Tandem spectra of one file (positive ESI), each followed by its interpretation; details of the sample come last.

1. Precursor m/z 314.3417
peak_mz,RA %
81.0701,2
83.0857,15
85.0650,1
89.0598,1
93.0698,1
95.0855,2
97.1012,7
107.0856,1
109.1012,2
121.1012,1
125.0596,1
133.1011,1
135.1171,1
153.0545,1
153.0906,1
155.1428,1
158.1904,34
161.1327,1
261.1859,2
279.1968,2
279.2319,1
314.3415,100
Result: Composition C20H44NO+; not identified further. (p = 0.95). tR 556 s.
Fragment ions: 81.0701 = C6H9+ | 83.0857 = C6H11+ | 95.0855 = C7H11+ | 97.1012 = C7H13+ | 109.1012 = C8H13+ | 155.1428 = C10H19O+ | 158.1904 = C10H24N+ | 314.3415 = C20H44NO+ (precursor)

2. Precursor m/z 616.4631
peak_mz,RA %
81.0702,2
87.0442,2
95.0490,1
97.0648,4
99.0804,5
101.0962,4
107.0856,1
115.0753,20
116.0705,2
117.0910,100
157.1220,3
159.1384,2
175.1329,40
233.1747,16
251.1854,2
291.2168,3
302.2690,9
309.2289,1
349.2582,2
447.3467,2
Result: [M+NH4]+ of C30H62O11: PPG (10), CC(O)COC(C)COC(C)COC(C)COC(C)COC(C)COC(C)COC(C)COC(C)COC(C)CO, or an isomer much like it. Class: Organooxygen compounds. (p = 0.95). tR 557 s.
Fragment ions: 99.0804 = C6H11O+ | 101.0962 = C6H13O+ | 115.0753 = C6H11O2+ | 117.0910 = C6H13O2+ | 175.1329 = C9H19O3+ | 233.1747 = C12H25O4+ | 302.2690 = C17H36NO3+
Chance of each structure for C30H62O11 [M+NH4]+: PPG (10), CC(O)COC(C)COC(C)COC(C)COC(C)COC(C)COC(C)COC(C)COC(C)COC(C)CO (0.48) | CC(O)COC(C)COC(C)COC(C)COC(C)COCC(C)OCC(C)OCC(C)OCC(C)OCC(C)O (0.10) | other (0.42)

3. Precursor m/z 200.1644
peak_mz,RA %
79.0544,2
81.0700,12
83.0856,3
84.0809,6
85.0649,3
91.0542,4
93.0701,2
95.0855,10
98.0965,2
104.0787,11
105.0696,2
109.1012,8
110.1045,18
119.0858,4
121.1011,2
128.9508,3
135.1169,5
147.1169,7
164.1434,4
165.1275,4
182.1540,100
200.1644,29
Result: Composition C11H22NO2+; not identified further. (p = 1.00). tR 560 s.
Fragment ions: 81.0700 = C6H9+ | 84.0809 = C5H10N+ | 95.0855 = C7H11+ | 109.1012 = C8H13+ (C3H9NO2 lost) | 119.0858 = C9H11+ (C2H11NO2 lost) | 135.1169 = C10H15+ (CH7NO2 lost) | 147.1169 = C11H15+ (2 H2O + NH3 lost) | 182.1540 = C11H20NO+ (H2O lost) | 200.1644 = C11H22NO2+ (precursor)
Chance of each structure for C11H21NO2 [M+H]+: 11-iminoundecanoic acid, N=CCCCCCCCCCC(=O)O (0.21) | other (0.79)

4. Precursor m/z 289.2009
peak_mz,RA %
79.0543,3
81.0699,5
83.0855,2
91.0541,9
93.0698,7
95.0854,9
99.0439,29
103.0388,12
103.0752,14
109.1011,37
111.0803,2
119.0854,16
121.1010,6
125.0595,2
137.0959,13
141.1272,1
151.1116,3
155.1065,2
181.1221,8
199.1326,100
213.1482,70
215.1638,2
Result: C15H29O5+; most likely C15H28O5 as [M+H]+. No structure assigned. (p = 0.94). tR 560 s.
Fragment ions: 81.0699 = C6H9+ | 91.0541 = C7H7+ | 93.0698 = C7H9+ | 95.0854 = C7H11+ | 99.0439 = C5H7O2+ | 103.0388 = C4H7O3+ | 103.0752 = C5H11O2+ | 109.1011 = C8H13+ | 119.0854 = C9H11+ | 121.1010 = C9H13+ | 137.0959 = C9H13O+ | 199.1326 = C11H19O3+ (C4H10O2 lost) | 213.1482 = C12H21O3+ (C3H8O2 lost)

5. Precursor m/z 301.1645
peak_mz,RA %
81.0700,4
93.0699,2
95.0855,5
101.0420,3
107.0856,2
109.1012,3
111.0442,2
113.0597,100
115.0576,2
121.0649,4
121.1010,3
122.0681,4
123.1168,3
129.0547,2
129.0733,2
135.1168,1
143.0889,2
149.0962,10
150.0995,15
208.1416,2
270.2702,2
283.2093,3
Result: Composition C15H25O6+; not identified further. This ion alone may not settle the call. (p = 0.96). tR 565 s.
Fragment ions: 81.0700 = C6H9+ | 95.0855 = C7H11+ | 113.0597 = C6H9O2+ | 121.0649 = C8H9O+ | 149.0962 = C10H13O+

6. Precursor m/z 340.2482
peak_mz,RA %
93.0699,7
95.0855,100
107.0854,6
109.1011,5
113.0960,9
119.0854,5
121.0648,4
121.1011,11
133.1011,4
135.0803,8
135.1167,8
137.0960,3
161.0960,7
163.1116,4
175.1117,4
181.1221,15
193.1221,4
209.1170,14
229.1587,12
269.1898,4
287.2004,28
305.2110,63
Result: Composition C19H34NO4+; not identified further. (p = 1.00). tR 569 s.
Fragment ions: 93.0699 = C7H9+ | 95.0855 = C7H11+ | 107.0854 = C8H11+ | 109.1011 = C8H13+ | 113.0960 = C7H13O+ | 119.0854 = C9H11+ | 121.1011 = C9H13+ | 133.1011 = C10H13+ | 135.0803 = C9H11O+ | 135.1167 = C10H15+ | 161.0960 = C11H13O+ | 181.1221 = C11H17O2+ | 193.1221 = C12H17O2+ | 209.1170 = C12H17O3+ | 229.1587 = C16H21O+ | 269.1898 = C19H25O+ (H9NO3 lost) | 287.2004 = C19H27O2+ (2 H2O + NH3 lost) | 305.2110 = C19H29O3+ (H2O + NH3 lost)

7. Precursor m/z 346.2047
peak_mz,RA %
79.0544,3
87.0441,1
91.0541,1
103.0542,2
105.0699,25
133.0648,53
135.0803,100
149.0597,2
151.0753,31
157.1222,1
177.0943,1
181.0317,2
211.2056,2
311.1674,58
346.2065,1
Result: C17H32NO4S+; most likely C17H28O4S as [M+NH4]+. No structure assigned. (p = 0.87). tR 572 s.
Fragment ions: 105.0699 = C8H9+ | 133.0648 = C9H9O+ | 135.0803 = C9H11O+ | 151.0753 = C9H11O2+ | 311.1674 = C17H27O3S+ (H2O + NH3 lost) | 346.2065 = C17H32NO4S+ (precursor)

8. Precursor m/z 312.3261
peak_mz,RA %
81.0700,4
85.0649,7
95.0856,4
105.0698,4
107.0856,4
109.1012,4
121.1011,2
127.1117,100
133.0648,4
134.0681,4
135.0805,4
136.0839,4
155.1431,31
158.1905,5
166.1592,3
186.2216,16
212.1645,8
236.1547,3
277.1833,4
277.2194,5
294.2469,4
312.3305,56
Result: Composition C20H42NO+; not identified further. (p = 0.99). tR 573 s.
Fragment ions: 85.0649 = C5H9O+ | 95.0856 = C7H11+ | 127.1117 = C8H15O+ | 155.1431 = C10H19O+ | 158.1905 = C10H24N+ | 186.2216 = C12H28N+

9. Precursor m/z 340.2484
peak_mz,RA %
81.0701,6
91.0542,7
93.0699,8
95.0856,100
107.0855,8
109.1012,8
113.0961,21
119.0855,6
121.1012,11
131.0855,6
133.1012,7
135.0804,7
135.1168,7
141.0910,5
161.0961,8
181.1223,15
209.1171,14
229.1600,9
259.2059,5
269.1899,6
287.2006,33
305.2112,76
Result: C19H34NO4+; most likely C19H30O4 as [M+NH4]+. No structure assigned. (p = 0.96). tR 574 s.
Fragment ions: 81.0701 = C6H9+ | 91.0542 = C7H7+ | 93.0699 = C7H9+ | 95.0856 = C7H11+ | 107.0855 = C8H11+ | 109.1012 = C8H13+ | 113.0961 = C7H13O+ | 119.0855 = C9H11+ | 121.1012 = C9H13+ | 131.0855 = C10H11+ | 133.1012 = C10H13+ | 135.0804 = C9H11O+ | 135.1168 = C10H15+ | 141.0910 = C8H13O2+ | 161.0961 = C11H13O+ | 181.1223 = C11H17O2+ | 209.1171 = C12H17O3+ | 259.2059 = C18H27O+ (CH7NO3 lost) | 269.1899 = C19H25O+ (H9NO3 lost) | 287.2006 = C19H27O2+ (2 H2O + NH3 lost) | 305.2112 = C19H29O3+ (H2O + NH3 lost)

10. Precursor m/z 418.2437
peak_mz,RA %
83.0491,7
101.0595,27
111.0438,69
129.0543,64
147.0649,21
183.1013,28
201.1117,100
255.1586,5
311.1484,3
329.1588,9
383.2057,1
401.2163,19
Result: [M+NH4]+ of C20H32O8. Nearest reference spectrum (AA-BD)2 cylic, O=C1CCCCC(=O)OCCCCOC(=O)CCCCC(=O)OCCCCO1; the fit is partial, so an isomer is as likely. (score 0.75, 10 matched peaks). tR 575 s.
Fragment ions: 83.0491 = C5H7O+ | 101.0595 = C5H9O2+ | 111.0438 = C6H7O2+ | 129.0543 = C6H9O3+ | 147.0649 = C6H11O4+ | 183.1013 = C10H15O3+ | 201.1117 = C10H17O4+ | 255.1586 = C14H23O4+ | 401.2163 = C20H33O8+ (NH3 lost)

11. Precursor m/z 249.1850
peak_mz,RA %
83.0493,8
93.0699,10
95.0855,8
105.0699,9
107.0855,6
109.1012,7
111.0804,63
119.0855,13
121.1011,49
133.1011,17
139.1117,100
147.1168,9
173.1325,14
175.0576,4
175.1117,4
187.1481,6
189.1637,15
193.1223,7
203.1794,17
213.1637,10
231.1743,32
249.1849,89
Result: C16H25O2+; most likely C16H24O2 as [M+H]+. No structure assigned. (p = 0.97). tR 576 s.
Fragment ions: 83.0493 = C5H7O+ | 93.0699 = C7H9+ | 95.0855 = C7H11+ | 105.0699 = C8H9+ | 107.0855 = C8H11+ | 109.1012 = C8H13+ | 111.0804 = C7H11O+ | 119.0855 = C9H11+ | 121.1011 = C9H13+ | 133.1011 = C10H13+ | 139.1117 = C9H15O+ | 147.1168 = C11H15+ | 173.1325 = C13H17+ (C3H8O2 lost) | 175.1117 = C12H15O+ (C4H10O lost) | 187.1481 = C14H19+ (C2H6O2 lost) | 189.1637 = C14H21+ (C2H4O2 lost) | 193.1223 = C12H17O2+ (C4H8 lost) | 203.1794 = C15H23+ (CH2O2 lost) | 213.1637 = C16H21+ (2 H2O lost) | 231.1743 = C16H23O+ (H2O lost) | 249.1849 = C16H25O2+ (precursor)

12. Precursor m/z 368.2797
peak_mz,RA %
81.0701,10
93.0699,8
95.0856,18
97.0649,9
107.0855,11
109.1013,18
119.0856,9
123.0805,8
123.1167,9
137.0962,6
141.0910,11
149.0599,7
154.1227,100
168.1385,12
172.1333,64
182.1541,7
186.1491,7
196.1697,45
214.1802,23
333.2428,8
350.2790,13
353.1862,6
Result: Composition C21H38NO4+; not identified further. (p = 0.99). tR 576 s.
Fragment ions: 81.0701 = C6H9+ | 93.0699 = C7H9+ | 95.0856 = C7H11+ | 97.0649 = C6H9O+ | 107.0855 = C8H11+ | 109.1013 = C8H13+ | 119.0856 = C9H11+ | 123.0805 = C8H11O+ | 123.1167 = C9H15+ | 137.0962 = C9H13O+ | 141.0910 = C8H13O2+ | 149.0599 = C9H9O2+ | 154.1227 = C9H16NO+ | 168.1385 = C10H18NO+ | 172.1333 = C9H18NO2+ | 182.1541 = C11H20NO+ | 186.1491 = C10H20NO2+ | 196.1697 = C12H22NO+ | 214.1802 = C12H24NO2+ | 333.2428 = C21H33O3+ (H2O + NH3 lost)

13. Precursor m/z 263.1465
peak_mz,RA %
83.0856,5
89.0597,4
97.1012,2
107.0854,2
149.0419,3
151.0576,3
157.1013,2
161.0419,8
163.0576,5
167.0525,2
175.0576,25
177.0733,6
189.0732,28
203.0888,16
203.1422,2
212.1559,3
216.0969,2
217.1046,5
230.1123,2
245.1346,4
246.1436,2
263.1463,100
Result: Composition C16H23OS+; not identified further. (p = 0.91). tR 582 s.
Fragment ions: 83.0856 = C6H11+ | 97.1012 = C7H13+ | 107.0854 = C8H11+ | 149.0419 = C9H9S+ | 151.0576 = C9H11S+ | 157.1013 = C12H13+ | 161.0419 = C10H9S+ | 163.0576 = C10H11S+ | 167.0525 = C9H11OS+ (C7H12 lost) | 175.0576 = C11H11S+ (C5H12O lost) | 177.0733 = C11H13S+ (C5H10O lost) | 189.0732 = C12H13S+ (C4H10O lost) | 203.0888 = C13H15S+ (C3H8O lost) | 203.1422 = C14H19O+ (C2H4S lost) | 212.1559 = C16H20+• | 217.1046 = C14H17S+ (C2H6O lost) | 263.1463 = C16H23OS+ (precursor)

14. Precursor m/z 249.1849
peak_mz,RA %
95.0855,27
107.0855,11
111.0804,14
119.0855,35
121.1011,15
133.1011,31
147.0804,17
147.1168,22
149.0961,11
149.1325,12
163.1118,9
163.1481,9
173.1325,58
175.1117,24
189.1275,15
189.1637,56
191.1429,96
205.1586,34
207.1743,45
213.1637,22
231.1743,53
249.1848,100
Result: Composition C16H25O2+; not identified further. (p = 1.00). tR 583 s.
Fragment ions: 95.0855 = C7H11+ | 107.0855 = C8H11+ | 111.0804 = C7H11O+ | 119.0855 = C9H11+ | 121.1011 = C9H13+ | 133.1011 = C10H13+ | 147.0804 = C10H11O+ | 147.1168 = C11H15+ | 149.0961 = C10H13O+ | 149.1325 = C11H17+ | 163.1118 = C11H15O+ (C5H10O lost) | 163.1481 = C12H19+ (C4H6O2 lost) | 173.1325 = C13H17+ (C3H8O2 lost) | 175.1117 = C12H15O+ (C4H10O lost) | 189.1275 = C13H17O+ (C3H8O lost) | 189.1637 = C14H21+ (C2H4O2 lost) | 191.1429 = C13H19O+ (C3H6O lost) | 205.1586 = C14H21O+ (C2H4O lost) | 207.1743 = C14H23O+ (C2H2O lost) | 213.1637 = C16H21+ (2 H2O lost) | 231.1743 = C16H23O+ (H2O lost) | 249.1848 = C16H25O2+ (precursor)

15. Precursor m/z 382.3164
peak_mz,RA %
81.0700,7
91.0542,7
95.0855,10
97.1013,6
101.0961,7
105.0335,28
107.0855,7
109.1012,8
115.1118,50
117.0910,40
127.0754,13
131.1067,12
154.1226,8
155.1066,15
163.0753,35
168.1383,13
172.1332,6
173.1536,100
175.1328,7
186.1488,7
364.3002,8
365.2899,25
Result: C19H44NO6+; most likely C19H40O6 as [M+NH4]+. No structure assigned. Class: Organooxygen compounds. (p = 0.97). tR 587 s.
Fragment ions: 81.0700 = C6H9+ | 91.0542 = C7H7+ | 95.0855 = C7H11+ | 97.1013 = C7H13+ | 101.0961 = C6H13O+ | 105.0335 = C7H5O+ | 107.0855 = C8H11+ | 109.1012 = C8H13+ | 115.1118 = C7H15O+ | 117.0910 = C6H13O2+ | 127.0754 = C7H11O2+ | 131.1067 = C7H15O2+ | 154.1226 = C9H16NO+ | 155.1066 = C9H15O2+ | 168.1383 = C10H18NO+ | 172.1332 = C9H18NO2+ | 173.1536 = C10H21O2+ | 175.1328 = C9H19O3+ | 186.1488 = C10H20NO2+ | 365.2899 = C19H41O6+ (NH3 lost)

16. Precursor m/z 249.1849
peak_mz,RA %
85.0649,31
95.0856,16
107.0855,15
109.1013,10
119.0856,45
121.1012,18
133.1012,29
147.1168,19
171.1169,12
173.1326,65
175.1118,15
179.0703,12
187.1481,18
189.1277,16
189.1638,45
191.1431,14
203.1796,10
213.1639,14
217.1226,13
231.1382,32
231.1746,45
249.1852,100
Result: Composition C16H25O2+; not identified further. (p = 1.00). tR 589 s.
Fragment ions: 85.0649 = C5H9O+ | 95.0856 = C7H11+ | 107.0855 = C8H11+ | 109.1013 = C8H13+ | 119.0856 = C9H11+ | 121.1012 = C9H13+ | 133.1012 = C10H13+ | 147.1168 = C11H15+ | 171.1169 = C13H15+ (C3H10O2 lost) | 173.1326 = C13H17+ (C3H8O2 lost) | 175.1118 = C12H15O+ (C4H10O lost) | 187.1481 = C14H19+ (C2H6O2 lost) | 189.1277 = C13H17O+ (C3H8O lost) | 189.1638 = C14H21+ (C2H4O2 lost) | 191.1431 = C13H19O+ (C3H6O lost) | 203.1796 = C15H23+ (CH2O2 lost) | 213.1639 = C16H21+ (2 H2O lost) | 231.1746 = C16H23O+ (H2O lost) | 249.1852 = C16H25O2+ (precursor)

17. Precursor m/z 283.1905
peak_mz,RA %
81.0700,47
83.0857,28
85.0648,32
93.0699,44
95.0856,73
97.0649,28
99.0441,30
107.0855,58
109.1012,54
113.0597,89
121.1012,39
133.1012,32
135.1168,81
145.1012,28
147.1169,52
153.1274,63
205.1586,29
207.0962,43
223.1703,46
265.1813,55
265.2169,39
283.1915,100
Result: Composition C16H27O4+; not identified further. (p = 1.00). tR 593 s.
Fragment ions: 81.0700 = C6H9+ | 83.0857 = C6H11+ | 85.0648 = C5H9O+ | 93.0699 = C7H9+ | 95.0856 = C7H11+ | 97.0649 = C6H9O+ | 99.0441 = C5H7O2+ | 107.0855 = C8H11+ | 109.1012 = C8H13+ | 113.0597 = C6H9O2+ | 121.1012 = C9H13+ | 133.1012 = C10H13+ | 135.1168 = C10H15+ | 145.1012 = C11H13+ | 147.1169 = C11H15+ | 153.1274 = C10H17O+ | 205.1586 = C14H21O+ (C2H6O3 lost) | 223.1703 = C14H23O2+ (C2H4O2 lost) | 283.1915 = C16H27O4+ (precursor)

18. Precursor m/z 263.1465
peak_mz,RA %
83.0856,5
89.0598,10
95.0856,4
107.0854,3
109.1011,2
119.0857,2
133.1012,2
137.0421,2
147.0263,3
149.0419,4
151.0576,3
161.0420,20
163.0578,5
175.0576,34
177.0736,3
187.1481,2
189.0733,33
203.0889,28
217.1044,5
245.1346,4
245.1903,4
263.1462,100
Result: C16H23OS+; most likely C16H22OS as [M+H]+. No structure assigned. (p = 0.81). tR 594 s.
Fragment ions: 83.0856 = C6H11+ | 95.0856 = C7H11+ | 107.0854 = C8H11+ | 109.1011 = C8H13+ | 119.0857 = C9H11+ | 133.1012 = C10H13+ | 137.0421 = C8H9S+ | 147.0263 = C9H7S+ | 149.0419 = C9H9S+ | 151.0576 = C9H11S+ | 161.0420 = C10H9S+ | 163.0578 = C10H11S+ | 175.0576 = C11H11S+ (C5H12O lost) | 177.0736 = C11H13S+ (C5H10O lost) | 187.1481 = C14H19+ (C2H4OS lost) | 189.0733 = C12H13S+ (C4H10O lost) | 203.0889 = C13H15S+ (C3H8O lost) | 217.1044 = C14H17S+ (C2H6O lost) | 263.1462 = C16H23OS+ (precursor)
Chance of each structure for C16H22OS [M+H]+: CC1(C)CCCC2(C)c3ccccc3S(=O)CC12 (in silico) (0.11) | other (0.89)

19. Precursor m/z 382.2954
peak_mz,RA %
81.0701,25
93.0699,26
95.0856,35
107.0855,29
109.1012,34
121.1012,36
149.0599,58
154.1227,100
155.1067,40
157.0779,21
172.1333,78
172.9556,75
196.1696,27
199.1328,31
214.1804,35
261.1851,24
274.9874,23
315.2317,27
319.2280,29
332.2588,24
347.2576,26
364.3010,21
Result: Composition C22H40NO4+; not identified further. (p = 0.98). tR 598 s.
Fragment ions: 81.0701 = C6H9+ | 93.0699 = C7H9+ | 95.0856 = C7H11+ | 107.0855 = C8H11+ | 109.1012 = C8H13+ | 121.1012 = C9H13+ | 149.0599 = C9H9O2+ | 154.1227 = C9H16NO+ | 155.1067 = C9H15O2+ | 172.1333 = C9H18NO2+ | 196.1696 = C12H22NO+ | 199.1328 = C11H19O3+ | 214.1804 = C12H24NO2+ | 315.2317 = C21H31O2+ (CH9NO2 lost) | 332.2588 = C21H34NO2+ (CH6O2 lost) | 347.2576 = C22H35O3+ (H2O + NH3 lost)

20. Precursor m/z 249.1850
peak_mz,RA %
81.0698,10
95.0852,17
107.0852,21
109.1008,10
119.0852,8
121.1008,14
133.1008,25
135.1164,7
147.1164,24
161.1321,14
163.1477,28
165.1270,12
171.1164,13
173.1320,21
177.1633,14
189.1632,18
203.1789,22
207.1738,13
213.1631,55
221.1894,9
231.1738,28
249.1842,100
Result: Composition C16H25O2+; not identified further. (p = 1.00). tR 598 s.
Fragment ions: 81.0698 = C6H9+ | 95.0852 = C7H11+ | 107.0852 = C8H11+ | 109.1008 = C8H13+ | 119.0852 = C9H11+ | 121.1008 = C9H13+ | 133.1008 = C10H13+ | 135.1164 = C10H15+ | 147.1164 = C11H15+ | 161.1321 = C12H17+ (C4H8O2 lost) | 163.1477 = C12H19+ (C4H6O2 lost) | 165.1270 = C11H17O+ (C5H8O lost) | 171.1164 = C13H15+ (C3H10O2 lost) | 173.1320 = C13H17+ (C3H8O2 lost) | 177.1633 = C13H21+ (C3H4O2 lost) | 189.1632 = C14H21+ (C2H4O2 lost) | 203.1789 = C15H23+ (CH2O2 lost) | 207.1738 = C14H23O+ (C2H2O lost) | 213.1631 = C16H21+ (2 H2O lost) | 221.1894 = C15H25O+ (CO lost) | 231.1738 = C16H23O+ (H2O lost) | 249.1842 = C16H25O2+ (precursor)

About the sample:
Source given for the study: environmental samples
MS platform: Q Exactive
Study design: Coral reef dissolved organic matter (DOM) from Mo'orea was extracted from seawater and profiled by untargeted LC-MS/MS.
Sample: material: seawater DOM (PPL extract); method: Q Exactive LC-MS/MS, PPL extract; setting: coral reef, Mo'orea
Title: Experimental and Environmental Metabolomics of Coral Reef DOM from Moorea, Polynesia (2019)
